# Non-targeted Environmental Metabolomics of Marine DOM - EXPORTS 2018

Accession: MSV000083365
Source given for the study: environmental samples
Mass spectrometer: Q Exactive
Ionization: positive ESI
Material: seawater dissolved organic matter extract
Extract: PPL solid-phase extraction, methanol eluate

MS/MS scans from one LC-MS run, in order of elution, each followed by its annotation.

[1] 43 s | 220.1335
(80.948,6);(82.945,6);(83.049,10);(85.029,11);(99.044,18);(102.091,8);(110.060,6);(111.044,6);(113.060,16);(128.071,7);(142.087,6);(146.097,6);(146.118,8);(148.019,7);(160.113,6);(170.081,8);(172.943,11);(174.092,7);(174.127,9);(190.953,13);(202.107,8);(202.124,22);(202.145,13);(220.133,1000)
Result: Composition C13H18NO2+; not identified further.
Assigned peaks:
  220.133 C13H18NO2+ (precursor)
  202.124 C13H16NO+ (H2O lost)
  174.127 C12H16N+ (CH2O2 lost)
  174.092 C11H12NO+ (C2H6O lost)
  160.113 C11H14N+ (C2H4O2 lost)
  146.097 C10H12N+ (C3H6O2 lost)
  142.087 C7H12NO2+ (C6H6 lost)
  128.071 C6H10NO2+ (C7H8 lost)
  113.060 C6H9O2+
  111.044 C6H7O2+
  110.060 C6H8NO+
  102.091 C5H12NO+
  99.044 C5H7O2+
  85.029 C4H5O2+
  83.049 C5H7O+

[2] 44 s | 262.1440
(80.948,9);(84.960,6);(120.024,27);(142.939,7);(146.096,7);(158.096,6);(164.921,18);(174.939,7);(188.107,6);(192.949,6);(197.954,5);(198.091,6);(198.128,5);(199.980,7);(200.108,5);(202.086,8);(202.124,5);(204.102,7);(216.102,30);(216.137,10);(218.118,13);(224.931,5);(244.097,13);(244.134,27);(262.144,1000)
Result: Composition C15H20NO3+; not identified further.
Assigned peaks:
  262.144 C15H20NO3+ (precursor)
  244.134 C15H18NO2+ (H2O lost)
  218.118 C13H16NO2+ (C2H4O lost)
  216.137 C14H18NO+ (CH2O2 lost)
  216.102 C13H14NO2+ (C2H6O lost)
  204.102 C12H14NO2+ (C3H6O lost)
  202.124 C13H16NO+ (C2H4O2 lost)
  202.086 C12H12NO2+ (C3H8O lost)
  198.128 C14H16N+ (CH2O2 + H2O lost)
  198.091 C13H12NO+ (C2H8O2 lost)
  188.107 C12H14NO+ (C3H6O2 lost)
  158.096 C11H12N+
  146.096 C10H12N+

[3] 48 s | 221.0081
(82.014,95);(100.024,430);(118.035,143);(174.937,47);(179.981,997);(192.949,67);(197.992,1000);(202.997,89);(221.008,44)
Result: Unassigned.

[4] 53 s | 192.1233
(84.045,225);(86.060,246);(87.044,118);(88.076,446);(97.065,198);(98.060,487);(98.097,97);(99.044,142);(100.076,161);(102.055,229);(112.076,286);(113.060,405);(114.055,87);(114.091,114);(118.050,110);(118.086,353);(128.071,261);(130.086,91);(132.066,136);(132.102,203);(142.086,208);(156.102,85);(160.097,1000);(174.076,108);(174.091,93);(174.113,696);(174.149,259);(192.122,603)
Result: Likely formula C8H17NO4 ([M+H]+, ion C8H18NO4+).
Assigned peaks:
  192.122 C8H18NO4+ (precursor)
  174.113 C8H16NO3+ (H2O lost)
  160.097 C7H14NO3+ (CH4O lost)
  156.102 C8H14NO2+ (2 H2O lost)
  142.086 C7H12NO2+ (CH6O2 lost)
  132.102 C6H14NO2+ (C2H4O2 lost)
  132.066 C5H10NO3+ (C3H8O lost)
  130.086 C6H12NO2+ (C2H6O2 lost)
  128.071 C6H10NO2+ (C2H8O2 lost)
  118.086 C5H12NO2+ (C3H6O2 lost)
  118.050 C4H8NO3+ (C4H10O lost)
  114.091 C6H12NO+ (C2H6O3 lost)
  114.055 C5H8NO2+ (C3H10O2 lost)
  113.060 C6H9O2+ (C2H9NO2 lost)
  112.076 C6H10NO+ (C2H8O3 lost)
  102.055 C4H8NO2+ (C4H10O2 lost)
  100.076 C5H10NO+ (C3H8O3 lost)
  99.044 C5H7O2+ (C3H11NO2 lost)
  98.097 C6H12N+ (C2H6O4 lost)
  98.060 C5H8NO+ (C3H10O3 lost)
  97.065 C6H9O+ (C2H9NO3 lost)
  88.076 C4H10NO+
  87.044 C4H7O2+
  86.060 C4H8NO+
  84.045 C4H6NO+

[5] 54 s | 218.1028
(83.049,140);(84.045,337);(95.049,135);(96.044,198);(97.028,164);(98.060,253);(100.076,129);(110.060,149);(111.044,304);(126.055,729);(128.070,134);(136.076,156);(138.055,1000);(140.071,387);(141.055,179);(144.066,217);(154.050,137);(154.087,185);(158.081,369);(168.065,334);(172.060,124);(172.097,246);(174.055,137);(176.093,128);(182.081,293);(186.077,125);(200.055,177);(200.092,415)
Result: Composition C9H16NO5+; not identified further.
Assigned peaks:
  200.092 C9H14NO4+ (H2O lost)
  186.077 C8H12NO4+ (CH4O lost)
  182.081 C9H12NO3+ (2 H2O lost)
  172.097 C8H14NO3+ (CH2O2 lost)
  172.060 C7H10NO4+ (C2H6O lost)
  168.065 C8H10NO3+ (CH6O2 lost)
  158.081 C7H12NO3+ (C2H4O2 lost)
  154.087 C8H12NO2+ (CH2O2 + H2O lost)
  154.050 C7H8NO3+ (C2H8O2 lost)
  144.066 C6H10NO3+ (C3H6O2 lost)
  141.055 C7H9O3+ (C2H7NO2 lost)
  140.071 C7H10NO2+ (C2H6O3 lost)
  138.055 C7H8NO2+ (C2H8O3 lost)
  136.076 C8H10NO+ (CH6O4 lost)
  128.070 C6H10NO2+ (C3H6O3 lost)
  126.055 C6H8NO2+ (C3H8O3 lost)
  111.044 C6H7O2+
  110.060 C6H8NO+
  100.076 C5H10NO+
  98.060 C5H8NO+
  97.028 C5H5O2+
  96.044 C5H6NO+
  95.049 C6H7O+
  84.045 C4H6NO+
  83.049 C5H7O+

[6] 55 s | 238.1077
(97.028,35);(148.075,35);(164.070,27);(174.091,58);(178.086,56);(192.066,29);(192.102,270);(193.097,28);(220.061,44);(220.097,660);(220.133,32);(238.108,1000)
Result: Composition C12H16NO4+; not identified further.
Assigned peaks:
  238.108 C12H16NO4+ (precursor)
  220.097 C12H14NO3+ (H2O lost)
  192.102 C11H14NO2+ (CH2O2 lost)
  192.066 C10H10NO3+ (C2H6O lost)
  178.086 C10H12NO2+ (C2H4O2 lost)
  174.091 C11H12NO+ (CH2O2 + H2O lost)
  164.070 C9H10NO2+ (C3H6O2 lost)
  148.075 C9H10NO+ (C3H6O3 lost)
  97.028 C5H5O2+

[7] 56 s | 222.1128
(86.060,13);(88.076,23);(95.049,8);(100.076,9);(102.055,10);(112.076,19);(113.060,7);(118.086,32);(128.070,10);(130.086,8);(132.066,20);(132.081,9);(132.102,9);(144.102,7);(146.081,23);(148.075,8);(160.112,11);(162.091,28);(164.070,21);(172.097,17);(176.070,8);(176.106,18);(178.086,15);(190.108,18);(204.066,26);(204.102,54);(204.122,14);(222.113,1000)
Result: Composition C12H16NO3+; not identified further.
Assigned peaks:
  222.113 C12H16NO3+ (precursor)
  204.102 C12H14NO2+ (H2O lost)
  178.086 C10H12NO2+ (C2H4O lost)
  172.097 C8H14NO3+ (C4H2 lost)
  164.070 C9H10NO2+ (C3H6O lost)
  162.091 C10H12NO+ (C2H4O2 lost)
  160.112 C11H14N+ (CH2O3 lost)
  148.075 C9H10NO+ (C3H6O2 lost)
  146.081 C6H12NO3+ (C6H4 lost)
  132.081 C9H10N+ (C3H6O3 lost)
  132.066 C5H10NO3+ (C7H6 lost)
  130.086 C6H12NO2+ (C6H4O lost)
  128.070 C6H10NO2+ (C6H6O lost)
  118.086 C5H12NO2+
  113.060 C6H9O2+
  112.076 C6H10NO+
  102.055 C4H8NO2+
  100.076 C5H10NO+
  95.049 C6H7O+
  88.076 C4H10NO+
  86.060 C4H8NO+

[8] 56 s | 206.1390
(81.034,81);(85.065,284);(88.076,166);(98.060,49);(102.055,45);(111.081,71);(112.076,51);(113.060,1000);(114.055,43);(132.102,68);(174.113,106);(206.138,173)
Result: Likely formula C9H19NO4 ([M+H]+, ion C9H20NO4+).
Assigned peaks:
  206.138 C9H20NO4+ (precursor)
  174.113 C8H16NO3+ (CH4O lost)
  132.102 C6H14NO2+ (C3H6O2 lost)
  113.060 C6H9O2+ (C3H11NO2 lost)
  112.076 C6H10NO+ (C3H10O3 lost)
  111.081 C7H11O+ (C2H9NO3 lost)
  102.055 C4H8NO2+
  98.060 C5H8NO+
  88.076 C4H10NO+
  85.065 C5H9O+
  81.034 C5H5O+

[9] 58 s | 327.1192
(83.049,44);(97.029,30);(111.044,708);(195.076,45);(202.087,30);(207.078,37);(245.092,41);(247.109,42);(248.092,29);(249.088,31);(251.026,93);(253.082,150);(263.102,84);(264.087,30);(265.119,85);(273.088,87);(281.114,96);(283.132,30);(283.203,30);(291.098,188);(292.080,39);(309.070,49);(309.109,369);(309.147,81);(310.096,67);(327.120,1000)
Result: Likely formula C14H18N2O7 ([M+H]+, ion C14H19N2O7+).
Assigned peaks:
  327.120 C14H19N2O7+ (precursor)
  309.109 C14H17N2O6+ (H2O lost)
  291.098 C14H15N2O5+ (2 H2O lost)
  281.114 C13H17N2O5+ (CH2O2 lost)
  273.088 C14H13N2O4+ (3 H2O lost)
  265.119 C13H17N2O4+ (CH2O3 lost)
  264.087 C13H14NO5+ (CH5NO2 lost)
  263.102 C13H15N2O4+ (CH2O2 + H2O lost)
  253.082 C11H13N2O5+ (C3H6O2 lost)
  249.088 C12H13N2O4+ (C2H6O3 lost)
  248.092 C13H14NO4+ (CH5NO3 lost)
  245.092 C13H13N2O3+ (CH6O4 lost)
  202.087 C12H12NO2+
  195.076 C9H11N2O3+
  111.044 C6H7O2+
  97.029 C5H5O2+
  83.049 C5H7O+

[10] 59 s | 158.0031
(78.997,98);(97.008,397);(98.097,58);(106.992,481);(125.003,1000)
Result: No confident match or formula.

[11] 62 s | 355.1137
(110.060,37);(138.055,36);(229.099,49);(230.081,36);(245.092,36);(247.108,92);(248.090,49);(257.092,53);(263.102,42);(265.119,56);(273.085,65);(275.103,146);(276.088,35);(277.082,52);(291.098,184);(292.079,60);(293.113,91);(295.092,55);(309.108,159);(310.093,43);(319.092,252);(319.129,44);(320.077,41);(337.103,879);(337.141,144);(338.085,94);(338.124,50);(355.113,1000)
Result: Likely formula C15H18N2O8 ([M+H]+, ion C15H19N2O8+).
Assigned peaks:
  355.113 C15H19N2O8+ (precursor)
  337.103 C15H17N2O7+ (H2O lost)
  320.077 C15H14NO7+ (H2O + NH3 lost)
  319.092 C15H15N2O6+ (2 H2O lost)
  310.093 C14H16NO7+ (CH3NO lost)
  309.108 C14H17N2O6+ (CH2O2 lost)
  295.092 C13H15N2O6+ (C2H4O2 lost)
  293.113 C14H17N2O5+ (CH2O3 lost)
  291.098 C14H15N2O5+ (CH2O2 + H2O lost)
  277.082 C13H13N2O5+ (C2H6O3 lost)
  276.088 C14H14NO5+ (CH5NO3 lost)
  275.103 C14H15N2O4+ (CH4O4 lost)
  265.119 C13H17N2O4+ (C2H2O4 lost)
  263.102 C13H15N2O4+ (C2H4O4 lost)
  257.092 C14H13N2O3+ (CH6O5 lost)
  247.108 C13H15N2O3+
  245.092 C13H13N2O3+
  230.081 C13H12NO3+
  138.055 C7H8NO2+
  110.060 C6H8NO+

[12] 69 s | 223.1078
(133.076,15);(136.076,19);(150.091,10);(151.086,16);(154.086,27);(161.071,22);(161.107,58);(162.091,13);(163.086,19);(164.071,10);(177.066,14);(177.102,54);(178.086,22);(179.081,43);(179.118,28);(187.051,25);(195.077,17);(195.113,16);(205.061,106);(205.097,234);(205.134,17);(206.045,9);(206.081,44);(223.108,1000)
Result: Composition C11H15N2O3+; not identified further.
Assigned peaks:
  223.108 C11H15N2O3+ (precursor)
  206.081 C11H12NO3+ (NH3 lost)
  205.097 C11H13N2O2+ (H2O lost)
  195.113 C10H15N2O2+ (CO lost)
  195.077 C9H11N2O3+ (C2H4 lost)
  179.118 C10H15N2O+ (CO2 lost)
  179.081 C9H11N2O2+ (C2H4O lost)
  178.086 C10H12NO2+ (CH3NO lost)
  177.102 C10H13N2O+ (CH2O2 lost)
  177.066 C9H9N2O2+ (C2H6O lost)
  164.071 C9H10NO2+ (C2H5NO lost)
  163.086 C9H11N2O+ (C2H4O2 lost)
  162.091 C10H12NO+ (CH3NO2 lost)
  161.107 C10H13N2+ (CH2O3 lost)
  161.071 C9H9N2O+ (C2H6O2 lost)
  154.086 C8H12NO2+ (C3H3NO lost)
  151.086 C8H11N2O+ (C3H4O2 lost)
  150.091 C9H12NO+ (C2H3NO2 lost)
  136.076 C8H10NO+ (C3H5NO2 lost)
  133.076 C8H9N2+ (C3H6O3 lost)

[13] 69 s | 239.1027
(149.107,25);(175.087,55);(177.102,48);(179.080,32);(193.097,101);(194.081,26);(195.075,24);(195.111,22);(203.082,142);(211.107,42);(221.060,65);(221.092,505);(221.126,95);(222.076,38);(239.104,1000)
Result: Composition C11H15N2O4+; not identified further.
Assigned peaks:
  239.104 C11H15N2O4+ (precursor)
  222.076 C11H12NO4+ (NH3 lost)
  221.092 C11H13N2O3+ (H2O lost)
  211.107 C10H15N2O3+ (CO lost)
  203.082 C11H11N2O2+ (2 H2O lost)
  194.081 C10H12NO3+ (CH3NO lost)
  193.097 C10H13N2O2+ (CH2O2 lost)
  177.102 C10H13N2O+ (CH2O3 lost)
  175.087 C10H11N2O+ (CH2O2 + H2O lost)
  149.107 C9H13N2+ (C2H2O4 lost)

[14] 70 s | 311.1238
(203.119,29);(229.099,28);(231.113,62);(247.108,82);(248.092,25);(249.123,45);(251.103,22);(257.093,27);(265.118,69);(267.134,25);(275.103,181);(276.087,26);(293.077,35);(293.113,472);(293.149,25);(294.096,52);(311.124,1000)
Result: Likely formula C14H18N2O6 ([M+H]+, ion C14H19N2O6+).
Assigned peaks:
  311.124 C14H19N2O6+ (precursor)
  293.113 C14H17N2O5+ (H2O lost)
  276.087 C14H14NO5+ (H2O + NH3 lost)
  275.103 C14H15N2O4+ (2 H2O lost)
  267.134 C13H19N2O4+ (CO2 lost)
  265.118 C13H17N2O4+ (CH2O2 lost)
  257.093 C14H13N2O3+ (3 H2O lost)
  251.103 C12H15N2O4+ (C2H4O2 lost)
  249.123 C13H17N2O3+ (CH2O3 lost)
  248.092 C13H14NO4+ (CH5NO2 lost)
  247.108 C13H15N2O3+ (CH2O2 + H2O lost)
  231.113 C13H15N2O2+ (CH4O4 lost)
  203.119 C12H15N2O+

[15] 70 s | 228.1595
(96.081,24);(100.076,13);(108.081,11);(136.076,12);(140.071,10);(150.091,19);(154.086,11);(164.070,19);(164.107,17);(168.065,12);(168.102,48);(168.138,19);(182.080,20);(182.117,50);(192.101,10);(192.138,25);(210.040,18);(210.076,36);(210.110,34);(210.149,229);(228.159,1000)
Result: Composition C12H22NO3+; not identified further.
Assigned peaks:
  228.159 C12H22NO3+ (precursor)
  210.149 C12H20NO2+ (H2O lost)
  192.138 C12H18NO+ (2 H2O lost)
  182.117 C10H16NO2+ (C2H6O lost)
  168.138 C10H18NO+ (C2H4O2 lost)
  168.102 C9H14NO2+ (C3H8O lost)
  164.107 C10H14NO+ (C2H8O2 lost)
  154.086 C8H12NO2+ (C4H10O lost)
  150.091 C9H12NO+ (C3H10O2 lost)
  140.071 C7H10NO2+ (C5H12O lost)
  108.081 C7H10N+
  100.076 C5H10NO+
  96.081 C6H10N+

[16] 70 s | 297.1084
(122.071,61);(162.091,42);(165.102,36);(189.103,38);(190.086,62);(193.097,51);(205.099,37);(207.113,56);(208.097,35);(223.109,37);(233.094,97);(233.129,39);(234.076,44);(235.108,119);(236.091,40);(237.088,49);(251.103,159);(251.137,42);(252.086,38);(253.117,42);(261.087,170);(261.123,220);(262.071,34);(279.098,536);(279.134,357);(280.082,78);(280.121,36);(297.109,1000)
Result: Composition C13H17N2O6+; not identified further.
Assigned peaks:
  297.109 C13H17N2O6+ (precursor)
  280.082 C13H14NO6+ (NH3 lost)
  279.098 C13H15N2O5+ (H2O lost)
  262.071 C13H12NO5+ (H2O + NH3 lost)
  261.087 C13H13N2O4+ (2 H2O lost)
  252.086 C12H14NO5+ (CH3NO lost)
  251.103 C12H15N2O4+ (CH2O2 lost)
  235.108 C12H15N2O3+ (CH2O3 lost)
  234.076 C12H12NO4+ (CH5NO2 lost)
  223.109 C11H15N2O3+ (C2H2O3 lost)
  208.097 C11H14NO3+ (C2H3NO3 lost)
  207.113 C11H15N2O2+ (C2H2O4 lost)
  193.097 C10H13N2O2+
  190.086 C11H12NO2+
  165.102 C9H13N2O+
  162.091 C10H12NO+

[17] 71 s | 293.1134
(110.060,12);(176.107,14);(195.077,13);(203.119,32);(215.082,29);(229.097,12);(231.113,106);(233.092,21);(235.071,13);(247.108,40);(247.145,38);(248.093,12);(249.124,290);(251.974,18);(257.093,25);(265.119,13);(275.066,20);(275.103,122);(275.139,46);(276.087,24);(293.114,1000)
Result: Composition C14H17N2O5+; not identified further.
Assigned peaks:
  293.114 C14H17N2O5+ (precursor)
  276.087 C14H14NO5+ (NH3 lost)
  275.103 C14H15N2O4+ (H2O lost)
  265.119 C13H17N2O4+ (CO lost)
  257.093 C14H13N2O3+ (2 H2O lost)
  249.124 C13H17N2O3+ (CO2 lost)
  248.093 C13H14NO4+ (CH3NO lost)
  247.108 C13H15N2O3+ (CH2O2 lost)
  235.071 C11H11N2O4+ (C3H6O lost)
  233.092 C12H13N2O3+ (C2H4O2 lost)
  231.113 C13H15N2O2+ (CH2O3 lost)
  229.097 C13H13N2O2+ (CH2O2 + H2O lost)
  215.082 C12H11N2O2+ (C2H6O3 lost)
  203.119 C12H15N2O+ (C2H2O4 lost)
  195.077 C9H11N2O3+ (C5H6O2 lost)
  176.107 C11H14NO+
  110.060 C6H8NO+

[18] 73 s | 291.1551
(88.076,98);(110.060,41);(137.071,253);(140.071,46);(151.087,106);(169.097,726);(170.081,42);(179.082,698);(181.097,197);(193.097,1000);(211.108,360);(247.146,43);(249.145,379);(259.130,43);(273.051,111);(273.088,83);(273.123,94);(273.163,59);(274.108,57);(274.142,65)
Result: Likely formula C12H22N2O6 ([M+H]+, ion C12H23N2O6+).
Assigned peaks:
  249.145 C10H21N2O5+ (C2H2O lost)
  211.108 C10H15N2O3+ (C2H8O3 lost)
  193.097 C10H13N2O2+ (C2H10O4 lost)
  181.097 C9H13N2O2+
  179.082 C9H11N2O2+
  170.081 C8H12NO3+
  169.097 C8H13N2O2+
  151.087 C8H11N2O+
  140.071 C7H10NO2+
  137.071 C7H9N2O+
  110.060 C6H8NO+
  88.076 C4H10NO+

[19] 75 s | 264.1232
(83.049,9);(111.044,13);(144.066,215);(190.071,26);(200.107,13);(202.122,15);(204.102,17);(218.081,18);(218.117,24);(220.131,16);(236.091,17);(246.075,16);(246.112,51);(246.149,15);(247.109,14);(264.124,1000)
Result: Composition C14H18NO4+; not identified further.
Assigned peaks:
  264.124 C14H18NO4+ (precursor)
  246.112 C14H16NO3+ (H2O lost)
  236.091 C12H14NO4+ (C2H4 lost)
  218.117 C13H16NO2+ (CH2O2 lost)
  218.081 C12H12NO3+ (C2H6O lost)
  204.102 C12H14NO2+ (C2H4O2 lost)
  202.122 C13H16NO+ (CH2O3 lost)
  200.107 C13H14NO+ (CH2O2 + H2O lost)
  144.066 C6H10NO3+
  111.044 C6H7O2+
  83.049 C5H7O+

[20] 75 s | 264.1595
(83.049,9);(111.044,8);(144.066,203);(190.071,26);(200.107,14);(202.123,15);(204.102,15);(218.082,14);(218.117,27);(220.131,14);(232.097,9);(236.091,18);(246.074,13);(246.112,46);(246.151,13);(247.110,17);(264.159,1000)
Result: Composition C15H22NO3+; not identified further.
Assigned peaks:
  264.159 C15H22NO3+ (precursor)
  218.117 C13H16NO2+ (C2H6O lost)
  204.102 C12H14NO2+ (C3H8O lost)
  202.123 C13H16NO+ (C2H6O2 lost)
  200.107 C13H14NO+ (C2H8O2 lost)
  144.066 C6H10NO3+
  111.044 C6H7O2+
  83.049 C5H7O+

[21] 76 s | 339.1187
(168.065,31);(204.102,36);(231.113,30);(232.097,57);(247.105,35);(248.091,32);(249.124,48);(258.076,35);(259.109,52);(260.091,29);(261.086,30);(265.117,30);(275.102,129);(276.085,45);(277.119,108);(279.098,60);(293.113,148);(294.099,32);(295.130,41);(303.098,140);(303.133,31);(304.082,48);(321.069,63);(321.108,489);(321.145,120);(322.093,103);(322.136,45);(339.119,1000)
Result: Likely formula C15H18N2O7 ([M+H]+, ion C15H19N2O7+).
Assigned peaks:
  339.119 C15H19N2O7+ (precursor)
  321.108 C15H17N2O6+ (H2O lost)
  304.082 C15H14NO6+ (H2O + NH3 lost)
  303.098 C15H15N2O5+ (2 H2O lost)
  293.113 C14H17N2O5+ (CH2O2 lost)
  279.098 C13H15N2O5+ (C2H4O2 lost)
  277.119 C14H17N2O4+ (CH2O3 lost)
  265.117 C13H17N2O4+ (C2H2O3 lost)
  261.086 C13H13N2O4+ (C2H6O3 lost)
  260.091 C14H14NO4+ (CH5NO3 lost)
  259.109 C14H15N2O3+ (CH4O4 lost)
  258.076 C14H12NO4+ (CH7NO3 lost)
  249.124 C13H17N2O3+ (C2H2O4 lost)
  248.091 C13H14NO4+ (C2H5NO3 lost)
  232.097 C13H14NO3+
  231.113 C13H15N2O2+
  204.102 C12H14NO2+
  168.065 C8H10NO3+

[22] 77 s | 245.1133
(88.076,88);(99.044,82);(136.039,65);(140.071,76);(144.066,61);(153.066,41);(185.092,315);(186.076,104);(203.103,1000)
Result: Composition C10H17N2O5+; not identified further. Likely class: Carboxylic acids and derivatives.
Assigned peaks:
  203.103 C8H15N2O4+ (C2H2O lost)
  186.076 C8H12NO4+ (C2H5NO lost)
  185.092 C8H13N2O3+ (C2H4O2 lost)
  153.066 C7H9N2O2+ (C3H8O3 lost)
  144.066 C6H10NO3+
  140.071 C7H10NO2+
  136.039 C7H6NO2+
  99.044 C5H7O2+
  88.076 C4H10NO+
